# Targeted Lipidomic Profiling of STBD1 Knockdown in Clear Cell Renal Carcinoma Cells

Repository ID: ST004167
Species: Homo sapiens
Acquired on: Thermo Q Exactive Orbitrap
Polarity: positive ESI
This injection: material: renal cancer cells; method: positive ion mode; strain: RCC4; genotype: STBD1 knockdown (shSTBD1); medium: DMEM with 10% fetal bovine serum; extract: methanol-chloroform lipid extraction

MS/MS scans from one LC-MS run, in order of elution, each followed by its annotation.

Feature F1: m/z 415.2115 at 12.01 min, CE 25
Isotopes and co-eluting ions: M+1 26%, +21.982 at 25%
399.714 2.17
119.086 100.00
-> Composition C24H31O6+; not identified further. Estimated probability 0.92.
Possible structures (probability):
- Schizandrin, COc1cc2c(c(OC)c1OC)-c1c(cc(OC)c(OC)c1OC)CC(C)(O)C(C)C2 as [M+H-H2O]+ (30%)
- Dimethyldibenzylidene sorbitol, Cc1ccc(C2OC3COC(c4ccc(C)c(C)c4)OC3C(C(O)CO)O2)cc1C as [M+H]+ (5%)
- CCc1ccc(C2OC3COC(c4ccc(CC)cc4)OC3C(C(O)CO)O2)cc1 as [M+H]+ (3%)
- other (62%)
Annotated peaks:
- 119.086 = C9H11+

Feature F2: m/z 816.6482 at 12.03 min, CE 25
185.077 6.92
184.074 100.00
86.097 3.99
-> Ion C46H91NO8P+, likely [M+H]+ of C46H90NO8P; structure open. Estimated probability 1.00.
Annotated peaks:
- 184.074 = C5H15NO4P+

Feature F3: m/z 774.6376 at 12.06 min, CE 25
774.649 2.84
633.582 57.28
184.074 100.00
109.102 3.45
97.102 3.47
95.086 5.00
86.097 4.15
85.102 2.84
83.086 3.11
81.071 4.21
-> Ion C44H89NO7P+, likely [M+H]+ of C44H88NO7P; structure open. Class: Glycerophospholipids. Estimated probability 0.96.
Annotated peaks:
- 774.649 = C44H89NO7P+ precursor
- 184.074 = C5H15NO4P+
- 95.086 = C7H11+
- 86.097 = C5H12N+
- 81.071 = C6H9+

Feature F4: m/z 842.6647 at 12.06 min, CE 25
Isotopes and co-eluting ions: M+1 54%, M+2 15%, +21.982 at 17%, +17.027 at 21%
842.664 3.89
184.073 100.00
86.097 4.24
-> phosphatidylcholine; PC 40:2; C48H92NO8P; [M+H]+.
Annotated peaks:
- 842.664 = C48H93NO8P+ precursor
- 184.073 = C5H15NO4P+
- 86.097 = C5H12N+

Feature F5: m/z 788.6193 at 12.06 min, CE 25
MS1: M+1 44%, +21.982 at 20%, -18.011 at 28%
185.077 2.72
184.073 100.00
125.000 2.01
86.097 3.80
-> Ion C44H87NO8P+, likely [M+H]+ of C44H86NO8P; structure open. Class: Glycerophospholipids. Estimated probability 0.99.
Annotated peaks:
- 184.073 = C5H15NO4P+

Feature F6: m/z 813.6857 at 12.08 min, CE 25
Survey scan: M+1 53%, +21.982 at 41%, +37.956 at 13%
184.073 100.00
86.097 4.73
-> [M+H]+ of SM 42:2;O2, C47H93N2O6P (rule-based lipid annotation). Sum composition; the individual chains are not resolved.
Annotated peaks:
- 184.073 = C5H15NO4P+
- 86.097 = C5H12N+

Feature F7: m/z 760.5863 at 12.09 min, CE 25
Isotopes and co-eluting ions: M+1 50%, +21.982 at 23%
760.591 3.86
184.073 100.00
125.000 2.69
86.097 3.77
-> Ion C42H83NO8P+, likely [M+H]+ of C42H82NO8P; structure open. Estimated probability 0.94.
Annotated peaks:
- 760.591 = C42H83NO8P+ precursor
- 184.073 = C5H15NO4P+

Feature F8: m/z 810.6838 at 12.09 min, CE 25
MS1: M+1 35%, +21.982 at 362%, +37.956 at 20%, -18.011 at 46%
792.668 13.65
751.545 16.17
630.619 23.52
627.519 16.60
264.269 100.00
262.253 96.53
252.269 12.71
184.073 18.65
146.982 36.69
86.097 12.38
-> [M+H]+ of HexCer 42:2;O2, C48H91NO8 (rule-based lipid annotation).
